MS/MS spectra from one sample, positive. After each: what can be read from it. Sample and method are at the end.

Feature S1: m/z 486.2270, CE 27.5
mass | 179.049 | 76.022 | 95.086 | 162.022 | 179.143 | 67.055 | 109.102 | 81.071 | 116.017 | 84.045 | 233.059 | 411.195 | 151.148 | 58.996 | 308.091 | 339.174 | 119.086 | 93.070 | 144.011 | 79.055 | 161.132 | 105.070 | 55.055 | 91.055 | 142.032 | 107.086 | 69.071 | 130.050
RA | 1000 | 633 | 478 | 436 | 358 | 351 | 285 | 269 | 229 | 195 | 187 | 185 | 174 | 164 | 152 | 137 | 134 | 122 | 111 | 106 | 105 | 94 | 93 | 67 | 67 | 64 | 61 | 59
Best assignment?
Likely formula C22H35N3O7S ([M+H]+, ion C22H36N3O7S+). Class: Carboxylic acids and derivatives. Estimated probability 0.90.
Peak formulas, by exact mass: 411.195 C20H31N2O5S+ loss of C2H5NO2 | 339.174 C17H27N2O3S+ | 308.091 C15H16O7+• | 233.059 C8H13N2O4S+ | 179.143 C12H19O+ | 179.049 C5H11N2O3S+ | 162.022 C5H8NO3S+ | 161.132 C12H17+ | 151.148 C11H19+ | 144.011 C5H6NO2S+ | 142.032 C6H8NOS+ | 130.050 C5H8NO3+ | 119.086 C9H11+ | 116.017 C4H6NOS+ | 109.102 C8H13+ | 107.086 C8H11+ | 105.070 C8H9+ | 95.086 C7H11+ | 93.070 C7H9+ | 91.055 C7H7+ | 84.045 C4H6NO+ | 81.071 C6H9+ | 79.055 C6H7+ | 76.022 C2H6NS+ | 69.071 C5H9+ | 67.055 C5H7+ | 58.996 C2H3S+ | 55.055 C4H7+
Structure candidates for C22H35N3O7S [M+H]+, most likely first: CCCCCCCC=CC=CC(=O)NC(CCC(=O)NC(CS)C(=O)NCC(=O)O)C(=O)O (in silico), p=11% | CCCCCC=CC=CC(CC=O)SCC(NC(=O)CCC(N)C(=O)O)C(=O)NCC(=O)O (in silico), p=3% | something else, p=86%

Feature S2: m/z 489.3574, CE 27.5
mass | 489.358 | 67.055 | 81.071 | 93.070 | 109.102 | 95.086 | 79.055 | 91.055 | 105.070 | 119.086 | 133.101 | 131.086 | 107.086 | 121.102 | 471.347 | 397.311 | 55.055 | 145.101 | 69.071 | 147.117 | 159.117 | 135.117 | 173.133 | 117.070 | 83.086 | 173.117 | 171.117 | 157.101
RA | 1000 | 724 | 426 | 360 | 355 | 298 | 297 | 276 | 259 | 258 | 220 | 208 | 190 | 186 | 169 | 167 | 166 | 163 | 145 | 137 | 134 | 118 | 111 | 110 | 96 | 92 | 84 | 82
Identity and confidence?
Ion formula C30H49O5+; adduct and structure open. Estimated probability 1.00.
Peak formulas, by exact mass: 489.358 C30H49O5+ (precursor) | 471.347 C30H47O4+ loss of H2O | 397.311 C27H41O2+ loss of C3H8O3 | 173.133 C13H17+ | 173.117 C9H17O3+ | 171.117 C13H15+ | 159.117 C12H15+ | 157.101 C12H13+ | 147.117 C11H15+ | 145.101 C11H13+ | 135.117 C10H15+ | 133.101 C10H13+ | 131.086 C10H11+ | 121.102 C9H13+ | 119.086 C9H11+ | 117.070 C9H9+ | 109.102 C8H13+ | 107.086 C8H11+ | 105.070 C8H9+ | 95.086 C7H11+ | 93.070 C7H9+ | 91.055 C7H7+ | 83.086 C6H11+ | 81.071 C6H9+ | 79.055 C6H7+ | 69.071 C5H9+ | 67.055 C5H7+ | 55.055 C4H7+

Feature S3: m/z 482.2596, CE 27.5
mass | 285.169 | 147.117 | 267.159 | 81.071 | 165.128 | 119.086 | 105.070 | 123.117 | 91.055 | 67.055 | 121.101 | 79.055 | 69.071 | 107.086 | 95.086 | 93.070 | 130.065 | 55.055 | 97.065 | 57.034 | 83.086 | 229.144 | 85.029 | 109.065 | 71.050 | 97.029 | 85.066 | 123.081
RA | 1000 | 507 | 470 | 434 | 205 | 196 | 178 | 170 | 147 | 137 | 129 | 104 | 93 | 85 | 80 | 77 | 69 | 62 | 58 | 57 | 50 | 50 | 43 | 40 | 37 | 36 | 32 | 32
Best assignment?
Likely formula C21H36O11 ([M+NH4]+, ion C21H40NO11+). Estimated probability 0.93.
Peak formulas, by exact mass: 285.169 C15H25O5+ | 229.144 C12H21O4+ | 165.128 C11H17O+ | 147.117 C11H15+ | 123.117 C9H15+ | 121.101 C9H13+ | 119.086 C9H11+ | 109.065 C7H9O+ | 107.086 C8H11+ | 105.070 C8H9+ | 97.065 C6H9O+ | 95.086 C7H11+ | 93.070 C7H9+ | 91.055 C7H7+ | 85.029 C4H5O2+ | 83.086 C6H11+ | 81.071 C6H9+ | 79.055 C6H7+ | 69.071 C5H9+ | 67.055 C5H7+ | 57.034 C3H5O+ | 55.055 C4H7+

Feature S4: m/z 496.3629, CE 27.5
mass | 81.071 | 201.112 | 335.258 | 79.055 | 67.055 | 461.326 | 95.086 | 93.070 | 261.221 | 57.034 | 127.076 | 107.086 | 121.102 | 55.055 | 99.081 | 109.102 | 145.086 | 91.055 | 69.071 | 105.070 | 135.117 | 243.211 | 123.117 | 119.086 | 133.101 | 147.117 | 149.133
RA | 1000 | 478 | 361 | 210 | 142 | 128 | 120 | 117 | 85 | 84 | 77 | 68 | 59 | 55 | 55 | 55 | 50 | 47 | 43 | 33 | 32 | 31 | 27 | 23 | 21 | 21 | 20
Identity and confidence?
Likely formula C28H46O6 ([M+NH4]+, ion C28H50NO6+). Estimated probability 1.00.
Peak formulas, by exact mass: 461.326 C28H45O5+ loss of H2O + NH3 | 335.258 C21H35O3+ | 201.112 C10H17O4+ | 145.086 C7H13O3+ | 127.076 C7H11O2+ | 121.102 C9H13+ | 109.102 C8H13+ | 107.086 C8H11+ | 99.081 C6H11O+ | 95.086 C7H11+ | 93.070 C7H9+ | 91.055 C7H7+ | 81.071 C6H9+ | 79.055 C6H7+ | 69.071 C5H9+ | 67.055 C5H7+ | 57.034 C3H5O+ | 55.055 C4H7+

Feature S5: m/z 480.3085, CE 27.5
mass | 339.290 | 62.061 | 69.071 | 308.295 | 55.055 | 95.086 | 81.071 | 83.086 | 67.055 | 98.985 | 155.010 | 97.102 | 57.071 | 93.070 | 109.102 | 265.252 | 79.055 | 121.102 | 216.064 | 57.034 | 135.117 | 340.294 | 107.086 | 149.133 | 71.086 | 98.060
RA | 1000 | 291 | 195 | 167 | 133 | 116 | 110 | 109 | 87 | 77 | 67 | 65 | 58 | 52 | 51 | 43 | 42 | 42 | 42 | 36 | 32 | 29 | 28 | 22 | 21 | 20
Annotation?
Lipid: LPE 18:1 (C23H46NO7P, [M+H]+).
Peak formulas, by exact mass: 339.290 C21H39O3+ | 308.295 C20H38NO+ | 216.064 C5H15NO6P+ | 155.010 C3H8O5P+ | 121.102 C9H13+ | 109.102 C8H13+ | 98.985 H4O4P+ | 97.102 C7H13+ | 95.086 C7H11+ | 93.070 C7H9+ | 83.086 C6H11+ | 81.071 C6H9+ | 79.055 C6H7+ | 69.071 C5H9+ | 67.055 C5H7+ | 62.061 C2H8NO+ | 57.071 C4H9+ | 55.055 C4H7+

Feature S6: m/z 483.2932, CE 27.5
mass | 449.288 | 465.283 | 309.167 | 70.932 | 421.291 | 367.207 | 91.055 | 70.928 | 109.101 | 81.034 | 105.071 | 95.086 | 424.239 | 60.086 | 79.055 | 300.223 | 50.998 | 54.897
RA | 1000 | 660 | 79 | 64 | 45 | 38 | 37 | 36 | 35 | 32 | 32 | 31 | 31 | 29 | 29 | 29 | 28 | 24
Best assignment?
No confident match or formula.

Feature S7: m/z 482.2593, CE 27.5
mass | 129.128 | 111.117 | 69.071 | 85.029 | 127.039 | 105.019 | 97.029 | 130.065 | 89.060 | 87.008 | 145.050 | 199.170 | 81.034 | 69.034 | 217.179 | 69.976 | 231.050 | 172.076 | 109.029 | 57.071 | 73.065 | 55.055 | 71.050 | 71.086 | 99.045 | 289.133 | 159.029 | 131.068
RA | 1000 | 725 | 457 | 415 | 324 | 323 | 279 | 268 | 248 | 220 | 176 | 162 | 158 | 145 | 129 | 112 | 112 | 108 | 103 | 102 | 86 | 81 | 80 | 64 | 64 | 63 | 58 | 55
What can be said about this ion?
Ion formula C21H40NO11+; adduct and structure open. Estimated probability 0.99.
Peak formulas, by exact mass: 231.050 C9H11O7+ | 199.170 C12H23O2+ | 172.076 C11H10NO+ | 159.029 C6H7O5+ | 145.050 C6H9O4+ | 129.128 C8H17O+ | 127.039 C6H7O3+ | 111.117 C8H15+ | 109.029 C6H5O2+ | 105.019 C3H5O4+ | 99.045 C5H7O2+ | 97.029 C5H5O2+ | 89.060 C4H9O2+ | 87.008 C3H3O3+ | 85.029 C4H5O2+ | 81.034 C5H5O+ | 73.065 C4H9O+ | 71.086 C5H11+ | 71.050 C4H7O+ | 69.071 C5H9+ | 69.034 C4H5O+ | 57.071 C4H9+ | 55.055 C4H7+

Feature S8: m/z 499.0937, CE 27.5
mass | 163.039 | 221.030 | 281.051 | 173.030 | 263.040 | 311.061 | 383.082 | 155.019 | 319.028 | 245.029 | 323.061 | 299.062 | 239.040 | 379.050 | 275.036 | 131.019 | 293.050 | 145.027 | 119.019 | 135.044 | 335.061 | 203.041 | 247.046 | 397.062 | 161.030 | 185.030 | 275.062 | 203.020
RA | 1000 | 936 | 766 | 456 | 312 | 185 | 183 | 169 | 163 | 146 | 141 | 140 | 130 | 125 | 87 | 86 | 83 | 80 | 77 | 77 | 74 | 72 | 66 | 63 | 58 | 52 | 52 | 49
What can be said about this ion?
Not annotated.

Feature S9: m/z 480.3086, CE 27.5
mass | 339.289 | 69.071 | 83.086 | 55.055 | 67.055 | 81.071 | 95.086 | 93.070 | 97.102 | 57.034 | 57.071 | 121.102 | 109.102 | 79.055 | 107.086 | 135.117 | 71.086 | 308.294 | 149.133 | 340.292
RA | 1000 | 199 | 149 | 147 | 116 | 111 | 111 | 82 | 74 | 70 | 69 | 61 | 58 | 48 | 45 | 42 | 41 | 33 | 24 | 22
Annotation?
LPE 18:1, C23H46NO7P, [M+H]+; lysophosphatidylethanolamine by its class-specific fragments.
Peak formulas, by exact mass: 339.289 C21H39O3+ | 135.117 C10H15+ | 121.102 C9H13+ | 109.102 C8H13+ | 107.086 C8H11+ | 97.102 C7H13+ | 95.086 C7H11+ | 93.070 C7H9+ | 83.086 C6H11+ | 81.071 C6H9+ | 79.055 C6H7+ | 71.086 C5H11+ | 69.071 C5H9+ | 67.055 C5H7+ | 57.071 C4H9+ | 57.034 C3H5O+ | 55.055 C4H7+

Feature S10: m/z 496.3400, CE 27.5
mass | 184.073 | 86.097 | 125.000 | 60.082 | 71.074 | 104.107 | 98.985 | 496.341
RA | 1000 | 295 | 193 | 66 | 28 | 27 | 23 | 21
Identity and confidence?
Lipid: LPC 16:0 (C24H50NO7P, [M+H]+).
Peak formulas, by exact mass: 496.341 C24H51NO7P+ (precursor) | 184.073 C5H15NO4P+ | 125.000 C2H6O4P+ | 86.097 C5H12N+ | 60.082 C3H10N+

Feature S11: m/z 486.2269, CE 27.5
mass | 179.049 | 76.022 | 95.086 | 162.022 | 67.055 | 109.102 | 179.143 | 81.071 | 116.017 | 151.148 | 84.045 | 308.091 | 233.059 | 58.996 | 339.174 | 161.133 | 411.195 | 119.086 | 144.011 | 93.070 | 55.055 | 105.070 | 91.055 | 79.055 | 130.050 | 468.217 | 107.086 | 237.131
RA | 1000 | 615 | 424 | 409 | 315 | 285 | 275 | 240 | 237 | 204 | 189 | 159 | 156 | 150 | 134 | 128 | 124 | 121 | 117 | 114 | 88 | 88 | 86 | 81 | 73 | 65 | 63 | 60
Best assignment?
Likely formula C22H35N3O7S ([M+H]+, ion C22H36N3O7S+). Class: Carboxylic acids and derivatives. Estimated probability 0.90.
Peak formulas, by exact mass: 468.217 C22H34N3O6S+ loss of H2O | 411.195 C20H31N2O5S+ loss of C2H5NO2 | 339.174 C17H27N2O3S+ | 237.131 C14H21OS+ | 233.059 C8H13N2O4S+ | 179.143 C12H19O+ | 179.049 C5H11N2O3S+ | 162.022 C5H8NO3S+ | 161.133 C12H17+ | 151.148 C11H19+ | 144.011 C5H6NO2S+ | 130.050 C5H8NO3+ | 119.086 C9H11+ | 116.017 C4H6NOS+ | 109.102 C8H13+ | 107.086 C8H11+ | 105.070 C8H9+ | 95.086 C7H11+ | 93.070 C7H9+ | 91.055 C7H7+ | 84.045 C4H6NO+ | 81.071 C6H9+ | 79.055 C6H7+ | 76.022 C2H6NS+ | 67.055 C5H7+ | 58.996 C2H3S+ | 55.055 C4H7+
Structure candidates for C22H35N3O7S [M+H]+, most likely first: CCCCCCCC=CC=CC(=O)NC(CCC(=O)NC(CS)C(=O)NCC(=O)O)C(=O)O (in silico), p=11% | CCCCCC=CC=CC(CC=O)SCC(NC(=O)CCC(N)C(=O)O)C(=O)NCC(=O)O (in silico), p=3% | something else, p=86%

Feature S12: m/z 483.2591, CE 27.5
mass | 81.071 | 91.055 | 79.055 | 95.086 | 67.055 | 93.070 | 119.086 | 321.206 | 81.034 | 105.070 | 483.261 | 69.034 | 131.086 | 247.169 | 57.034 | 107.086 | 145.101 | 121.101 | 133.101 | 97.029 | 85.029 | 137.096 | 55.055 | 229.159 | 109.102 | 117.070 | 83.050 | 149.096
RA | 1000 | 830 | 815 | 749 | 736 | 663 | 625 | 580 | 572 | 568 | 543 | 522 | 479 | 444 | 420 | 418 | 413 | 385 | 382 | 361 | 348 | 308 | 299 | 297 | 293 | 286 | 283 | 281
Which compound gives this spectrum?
Ion formula C25H39O9+; adduct and structure open. Estimated probability 0.96.
Peak formulas, by exact mass: 483.261 C25H39O9+ (precursor) | 321.206 C19H29O4+ | 247.169 C16H23O2+ | 229.159 C16H21O+ | 149.096 C10H13O+ | 145.101 C11H13+ | 137.096 C9H13O+ | 133.101 C10H13+ | 131.086 C10H11+ | 121.101 C9H13+ | 119.086 C9H11+ | 117.070 C9H9+ | 109.102 C8H13+ | 107.086 C8H11+ | 105.070 C8H9+ | 97.029 C5H5O2+ | 95.086 C7H11+ | 93.070 C7H9+ | 91.055 C7H7+ | 85.029 C4H5O2+ | 83.050 C5H7O+ | 81.071 C6H9+ | 81.034 C5H5O+ | 79.055 C6H7+ | 69.034 C4H5O+ | 67.055 C5H7+ | 57.034 C3H5O+ | 55.055 C4H7+

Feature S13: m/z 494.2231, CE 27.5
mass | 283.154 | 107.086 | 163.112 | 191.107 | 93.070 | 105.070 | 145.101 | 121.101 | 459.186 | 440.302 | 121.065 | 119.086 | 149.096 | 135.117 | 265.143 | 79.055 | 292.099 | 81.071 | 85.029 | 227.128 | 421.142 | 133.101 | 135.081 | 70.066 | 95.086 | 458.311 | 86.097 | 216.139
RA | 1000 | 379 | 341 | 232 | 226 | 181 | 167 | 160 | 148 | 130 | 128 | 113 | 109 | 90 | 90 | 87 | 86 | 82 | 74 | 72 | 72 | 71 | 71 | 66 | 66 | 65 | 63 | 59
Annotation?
Ion formula C21H36NO12+; adduct and structure open. Estimated probability 0.99.
Peak formulas, by exact mass: 283.154 C15H23O5+ | 265.143 C15H21O4+ | 227.128 C12H19O4+ | 216.139 C14H18NO+ | 191.107 C12H15O2+ | 163.112 C11H15O+ | 149.096 C10H13O+ | 145.101 C11H13+ | 135.117 C10H15+ | 135.081 C9H11O+ | 133.101 C10H13+ | 121.101 C9H13+ | 121.065 C8H9O+ | 119.086 C9H11+ | 107.086 C8H11+ | 105.070 C8H9+ | 95.086 C7H11+ | 93.070 C7H9+ | 85.029 C4H5O2+ | 81.071 C6H9+ | 79.055 C6H7+

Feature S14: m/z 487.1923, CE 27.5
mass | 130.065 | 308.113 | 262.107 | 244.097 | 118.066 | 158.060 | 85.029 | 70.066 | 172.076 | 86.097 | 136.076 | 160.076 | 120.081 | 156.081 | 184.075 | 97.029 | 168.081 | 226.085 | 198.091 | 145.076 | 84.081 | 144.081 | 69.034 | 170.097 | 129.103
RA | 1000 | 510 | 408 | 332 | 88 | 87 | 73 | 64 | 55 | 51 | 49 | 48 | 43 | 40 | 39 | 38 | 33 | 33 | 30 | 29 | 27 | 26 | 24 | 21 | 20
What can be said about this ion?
Likely formula C21H27NO11 ([M+NH4]+, ion C21H31N2O11+). Estimated probability 0.97.
Peak formulas, by exact mass: 308.113 C15H18NO6+ | 262.107 C14H16NO4+ | 244.097 C14H14NO3+ | 172.076 C11H10NO+ | 160.076 C10H10NO+ | 158.060 C10H8NO+ | 156.081 C11H10N+ | 136.076 C8H10NO+ | 130.065 C9H8N+ | 120.081 C8H10N+ | 118.066 C8H8N+ | 86.097 C5H12N+ | 85.029 C4H5O2+ | 70.066 C4H8N+

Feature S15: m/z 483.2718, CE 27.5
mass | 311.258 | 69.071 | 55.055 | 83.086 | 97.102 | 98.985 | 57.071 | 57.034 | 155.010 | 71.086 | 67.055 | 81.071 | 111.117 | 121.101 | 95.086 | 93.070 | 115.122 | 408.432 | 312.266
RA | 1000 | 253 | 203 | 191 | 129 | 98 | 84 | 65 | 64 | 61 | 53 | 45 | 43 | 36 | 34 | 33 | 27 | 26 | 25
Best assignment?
Likely formula C22H43O9P ([M+H]+, ion C22H44O9P+). Class: Glycerophospholipids. Estimated probability 0.98.
Peak formulas, by exact mass: 311.258 C19H35O3+ | 155.010 C3H8O5P+ | 111.117 C8H15+ | 98.985 H4O4P+ | 97.102 C7H13+ | 83.086 C6H11+ | 81.071 C6H9+ | 71.086 C5H11+ | 69.071 C5H9+ | 67.055 C5H7+ | 57.071 C4H9+ | 57.034 C3H5O+ | 55.055 C4H7+

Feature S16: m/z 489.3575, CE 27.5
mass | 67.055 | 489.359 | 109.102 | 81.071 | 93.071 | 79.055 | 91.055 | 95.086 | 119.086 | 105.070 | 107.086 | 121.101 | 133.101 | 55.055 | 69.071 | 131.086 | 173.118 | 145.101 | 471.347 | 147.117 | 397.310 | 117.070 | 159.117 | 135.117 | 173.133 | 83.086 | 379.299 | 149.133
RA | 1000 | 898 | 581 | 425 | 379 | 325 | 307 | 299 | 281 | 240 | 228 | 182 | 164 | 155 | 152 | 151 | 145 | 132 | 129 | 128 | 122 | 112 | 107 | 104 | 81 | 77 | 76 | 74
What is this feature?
Ion formula C30H49O5+; adduct and structure open. Estimated probability 1.00.
Peak formulas, by exact mass: 489.359 C30H49O5+ (precursor) | 471.347 C30H47O4+ loss of H2O | 397.310 C27H41O2+ loss of C3H8O3 | 379.299 C27H39O+ | 173.133 C13H17+ | 173.118 C9H17O3+ | 159.117 C12H15+ | 149.133 C11H17+ | 147.117 C11H15+ | 145.101 C11H13+ | 135.117 C10H15+ | 133.101 C10H13+ | 131.086 C10H11+ | 121.101 C9H13+ | 119.086 C9H11+ | 117.070 C9H9+ | 109.102 C8H13+ | 107.086 C8H11+ | 105.070 C8H9+ | 95.086 C7H11+ | 93.071 C7H9+ | 91.055 C7H7+ | 83.086 C6H11+ | 81.071 C6H9+ | 79.055 C6H7+ | 69.071 C5H9+ | 67.055 C5H7+ | 55.055 C4H7+

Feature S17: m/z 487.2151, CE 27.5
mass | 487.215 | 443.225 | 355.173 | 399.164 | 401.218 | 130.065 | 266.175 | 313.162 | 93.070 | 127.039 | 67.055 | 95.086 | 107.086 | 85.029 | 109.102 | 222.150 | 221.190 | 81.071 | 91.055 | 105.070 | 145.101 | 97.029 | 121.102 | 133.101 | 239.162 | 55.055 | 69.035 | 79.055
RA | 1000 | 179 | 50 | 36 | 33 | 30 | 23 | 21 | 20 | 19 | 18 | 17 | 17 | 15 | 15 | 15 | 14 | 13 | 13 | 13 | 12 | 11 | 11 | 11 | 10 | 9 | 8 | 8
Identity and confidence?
Likely formula C21H36O11 ([M+Na]+, ion C21H36NaO11+). Estimated probability 0.92.
Peak formulas, by exact mass: 487.215 C21H36NaO11+ (precursor) | 443.225 C20H36NaO9+ loss of CO2 | 401.218 C20H33O8+ loss of CH3NaO3 | 399.164 C17H28NaO9+ loss of C4H8O2 | 355.173 C16H28NaO7+ | 313.162 C14H26NaO6+ | 239.162 C12H24NaO3+ | 221.190 C15H25O+ | 145.101 C11H13+ | 133.101 C10H13+ | 127.039 C6H7O3+ | 121.102 C9H13+ | 109.102 C8H13+ | 107.086 C8H11+ | 105.070 C8H9+ | 97.029 C5H5O2+ | 95.086 C7H11+ | 93.070 C7H9+ | 91.055 C7H7+ | 85.029 C4H5O2+ | 81.071 C6H9+ | 79.055 C6H7+ | 69.035 C4H5O+ | 67.055 C5H7+ | 55.055 C4H7+

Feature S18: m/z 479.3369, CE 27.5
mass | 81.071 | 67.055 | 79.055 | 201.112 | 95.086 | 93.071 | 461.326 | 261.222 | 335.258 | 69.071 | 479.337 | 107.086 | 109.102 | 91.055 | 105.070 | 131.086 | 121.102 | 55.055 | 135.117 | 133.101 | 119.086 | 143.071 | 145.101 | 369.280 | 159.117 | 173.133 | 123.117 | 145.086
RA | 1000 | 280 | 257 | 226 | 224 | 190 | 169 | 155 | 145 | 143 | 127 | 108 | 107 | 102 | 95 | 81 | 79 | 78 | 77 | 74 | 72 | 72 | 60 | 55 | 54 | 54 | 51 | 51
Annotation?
Ion formula C28H47O6+; adduct and structure open. Estimated probability 1.00.
Peak formulas, by exact mass: 479.337 C28H47O6+ (precursor) | 461.326 C28H45O5+ loss of H2O | 369.280 C25H37O2+ | 335.258 C21H35O3+ | 261.222 C18H29O+ | 201.112 C10H17O4+ | 173.133 C13H17+ | 159.117 C12H15+ | 145.101 C11H13+ | 145.086 C7H13O3+ | 143.071 C7H11O3+ | 135.117 C10H15+ | 133.101 C10H13+ | 131.086 C10H11+ | 123.117 C9H15+ | 121.102 C9H13+ | 119.086 C9H11+ | 109.102 C8H13+ | 107.086 C8H11+ | 105.070 C8H9+ | 95.086 C7H11+ | 93.071 C7H9+ | 91.055 C7H7+ | 81.071 C6H9+ | 79.055 C6H7+ | 69.071 C5H9+ | 67.055 C5H7+ | 55.055 C4H7+

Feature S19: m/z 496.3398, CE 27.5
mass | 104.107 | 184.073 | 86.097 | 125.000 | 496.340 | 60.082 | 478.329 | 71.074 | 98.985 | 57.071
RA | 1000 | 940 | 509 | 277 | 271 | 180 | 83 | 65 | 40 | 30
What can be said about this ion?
[M+H]+ of LPC 16:0, C24H50NO7P (rule-based lipid annotation).
Peak formulas, by exact mass: 496.340 C24H51NO7P+ (precursor) | 478.329 C24H49NO6P+ loss of H2O | 184.073 C5H15NO4P+ | 125.000 C2H6O4P+ | 104.107 C5H14NO+ | 98.985 H4O4P+ | 86.097 C5H12N+ | 60.082 C3H10N+

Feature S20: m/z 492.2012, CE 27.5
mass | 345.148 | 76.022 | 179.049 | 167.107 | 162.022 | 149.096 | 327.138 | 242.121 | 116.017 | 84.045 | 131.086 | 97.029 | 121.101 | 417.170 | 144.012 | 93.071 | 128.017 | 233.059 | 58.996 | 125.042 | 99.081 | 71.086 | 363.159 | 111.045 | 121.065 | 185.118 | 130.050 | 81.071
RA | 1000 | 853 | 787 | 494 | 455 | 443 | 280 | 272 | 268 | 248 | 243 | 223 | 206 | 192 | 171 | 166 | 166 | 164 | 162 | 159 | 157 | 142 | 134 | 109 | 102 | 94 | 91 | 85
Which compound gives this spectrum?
Likely formula C20H33N3O9S ([M+H]+, ion C20H34N3O9S+). Class: Carboxylic acids and derivatives. Estimated probability 0.93.
Peak formulas, by exact mass: 417.170 C18H29N2O7S+ loss of C2H5NO2 | 363.159 C15H27N2O6S+ | 345.148 C15H25N2O5S+ | 327.138 C15H23N2O4S+ | 242.121 C12H20NO2S+ | 233.059 C8H13N2O4S+ | 185.118 C10H17O3+ | 167.107 C10H15O2+ | 162.022 C5H8NO3S+ | 149.096 C10H13O+ | 144.012 C5H6NO2S+ | 131.086 C10H11+ | 130.050 C5H8NO3+ | 128.017 C5H6NOS+ | 125.042 C7H9S+ | 121.101 C9H13+ | 121.065 C8H9O+ | 116.017 C4H6NOS+ | 111.045 C6H7O2+ | 99.081 C6H11O+ | 97.029 C5H5O2+ | 93.071 C7H9+ | 84.045 C4H6NO+ | 81.071 C6H9+ | 76.022 C2H6NS+ | 71.086 C5H11+ | 58.996 C2H3S+

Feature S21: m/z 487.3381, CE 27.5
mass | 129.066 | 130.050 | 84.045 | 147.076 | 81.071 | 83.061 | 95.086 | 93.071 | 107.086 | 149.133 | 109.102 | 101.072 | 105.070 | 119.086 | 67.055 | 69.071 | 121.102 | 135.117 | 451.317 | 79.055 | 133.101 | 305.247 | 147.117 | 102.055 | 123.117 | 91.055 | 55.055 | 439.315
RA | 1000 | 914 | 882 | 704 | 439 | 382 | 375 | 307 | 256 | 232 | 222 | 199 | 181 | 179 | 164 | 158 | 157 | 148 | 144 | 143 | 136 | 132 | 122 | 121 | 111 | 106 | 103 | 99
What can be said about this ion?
Likely formula C25H46N2O7 ([M+H]+, ion C25H47N2O7+). Class: Carboxylic acids and derivatives. Estimated probability 0.94.
Peak formulas, by exact mass: 451.317 C25H43N2O5+ loss of 2 H2O | 149.133 C11H17+ | 147.117 C11H15+ | 147.076 C5H11N2O3+ | 135.117 C10H15+ | 133.101 C10H13+ | 130.050 C5H8NO3+ | 129.066 C5H9N2O2+ | 123.117 C9H15+ | 121.102 C9H13+ | 119.086 C9H11+ | 109.102 C8H13+ | 107.086 C8H11+ | 105.070 C8H9+ | 102.055 C4H8NO2+ | 101.072 C4H9N2O+ | 95.086 C7H11+ | 93.071 C7H9+ | 91.055 C7H7+ | 84.045 C4H6NO+ | 83.061 C4H7N2+ | 81.071 C6H9+ | 79.055 C6H7+ | 69.071 C5H9+ | 67.055 C5H7+ | 55.055 C4H7+

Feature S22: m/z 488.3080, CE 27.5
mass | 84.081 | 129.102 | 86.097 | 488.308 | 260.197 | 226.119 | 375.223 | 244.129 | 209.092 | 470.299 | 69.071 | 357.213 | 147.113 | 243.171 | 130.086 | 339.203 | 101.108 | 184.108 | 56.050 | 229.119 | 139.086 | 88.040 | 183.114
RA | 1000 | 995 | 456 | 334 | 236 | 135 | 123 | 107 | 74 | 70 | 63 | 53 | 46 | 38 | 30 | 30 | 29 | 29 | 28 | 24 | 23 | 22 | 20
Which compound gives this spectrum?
Likely formula C22H41N5O7 ([M+H]+, ion C22H42N5O7+). Estimated probability 0.99.
Peak formulas, by exact mass: 488.308 C22H42N5O7+ (precursor) | 470.299 C22H40N5O6+ loss of H2O | 260.197 C12H26N3O3+ | 244.129 C10H18N3O4+ | 226.119 C10H16N3O3+ | 209.092 C10H13N2O3+ | 147.113 C6H15N2O2+ | 129.102 C6H13N2O+ | 86.097 C5H12N+ | 84.081 C5H10N+ | 69.071 C5H9+

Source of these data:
Study organism: Raphanus sativus
Instrument: Q Exactive
Study: Reference metabolome of Raphanus sativus, several tissues, redundant spectra removed
